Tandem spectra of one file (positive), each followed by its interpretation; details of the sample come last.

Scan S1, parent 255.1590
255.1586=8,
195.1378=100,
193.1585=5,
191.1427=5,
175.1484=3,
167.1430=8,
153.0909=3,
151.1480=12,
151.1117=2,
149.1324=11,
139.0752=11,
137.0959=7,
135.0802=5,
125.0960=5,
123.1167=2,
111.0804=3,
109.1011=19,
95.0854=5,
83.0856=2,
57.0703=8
The ion is C14H23O4+. Elutes at 287 s.
Annotated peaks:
57.0703: C4H9+ (C10H14O4 lost)
95.0854: C7H11+ (C7H12O4 lost)
109.1011: C8H13+ (C6H10O4 lost)
125.0960: C8H13O+ (C6H10O3 lost)
135.0802: C9H11O+ (C5H12O3 lost)
137.0959: C9H13O+ (C5H10O3 lost)
139.0752: C8H11O2+ (C6H12O2 lost)
149.1324: C11H17+ (C3H6O4 lost)
151.1480: C11H19+ (C3H4O4 lost)
167.1430: C11H19O+ (C3H4O3 lost)
191.1427: C13H19O+ (CH2O2 + H2O lost)
193.1585: C13H21O+ (CH2O3 lost)
195.1378: C12H19O2+ (C2H4O2 lost)
255.1586: C14H23O4+ (precursor)

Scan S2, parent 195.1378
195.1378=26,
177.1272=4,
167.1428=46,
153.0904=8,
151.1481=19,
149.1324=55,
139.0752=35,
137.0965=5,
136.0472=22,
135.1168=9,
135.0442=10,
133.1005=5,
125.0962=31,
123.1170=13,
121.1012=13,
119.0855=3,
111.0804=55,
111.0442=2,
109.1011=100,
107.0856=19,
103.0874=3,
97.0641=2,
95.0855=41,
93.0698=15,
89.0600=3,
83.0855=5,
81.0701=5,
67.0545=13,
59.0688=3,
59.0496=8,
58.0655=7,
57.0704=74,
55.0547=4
The ion is C12H19O2+. Elutes at 288 s.
Annotated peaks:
57.0704: C4H9+ (C8H10O2 lost)
59.0496: C3H7O+ (C9H12O lost)
67.0545: C5H7+ (C7H12O2 lost)
81.0701: C6H9+ (C6H10O2 lost)
83.0855: C6H11+ (C6H8O2 lost)
93.0698: C7H9+ (C5H10O2 lost)
95.0855: C7H11+ (C5H8O2 lost)
107.0856: C8H11+ (C4H8O2 lost)
109.1011: C8H13+ (C4H6O2 lost)
111.0804: C7H11O+ (C5H8O lost)
121.1012: C9H13+ (C3H6O2 lost)
123.1170: C9H15+ (C3H4O2 lost)
125.0962: C8H13O+ (C4H6O lost)
133.1005: C10H13+ (C2H6O2 lost)
135.1168: C10H15+ (C2H4O2 lost)
137.0965: C9H13O+ (C3H6O lost)
139.0752: C8H11O2+ (C4H8 lost)
149.1324: C11H17+ (CH2O2 lost)
151.1481: C11H19+ (CO2 lost)
153.0904: C9H13O2+ (C3H6 lost)
167.1428: C11H19O+ (CO lost)
177.1272: C12H17O+ (H2O lost)
195.1378: C12H19O2+ (precursor)

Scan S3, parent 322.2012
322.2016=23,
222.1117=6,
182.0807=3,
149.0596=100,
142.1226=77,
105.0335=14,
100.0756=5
C18H28NO4+; most likely C18H27NO4 as [M+H]+. No structure assigned. Likely class: Benzene and substituted derivatives. Elutes at 293 s.
Annotated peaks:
100.0756: C5H10NO+
105.0335: C7H5O+
142.1226: C8H16NO+ (C10H12O3 lost)
149.0596: C9H9O2+ (C9H19NO2 lost)
222.1117: C12H16NO3+ (C6H12O lost)
322.2016: C18H28NO4+ (precursor)
Possible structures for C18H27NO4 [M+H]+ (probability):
CC1(C)CC(O)CC(C)(C)N1OCCOC(=O)c1ccccc1 (in silico) 19%
none of these 81%

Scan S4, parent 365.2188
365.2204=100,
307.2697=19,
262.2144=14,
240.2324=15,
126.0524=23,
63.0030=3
No annotation. Elutes at 294 s.

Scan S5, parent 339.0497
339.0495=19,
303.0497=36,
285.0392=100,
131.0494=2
Ion formula probably C18H11O7+. Elutes at 299 s.
Annotated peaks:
285.0392: C15H9O6+ (C3H2O lost)
339.0495: C18H11O7+ (precursor)

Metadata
Source given for the study: environmental samples
Instrument: Q Exactive
Run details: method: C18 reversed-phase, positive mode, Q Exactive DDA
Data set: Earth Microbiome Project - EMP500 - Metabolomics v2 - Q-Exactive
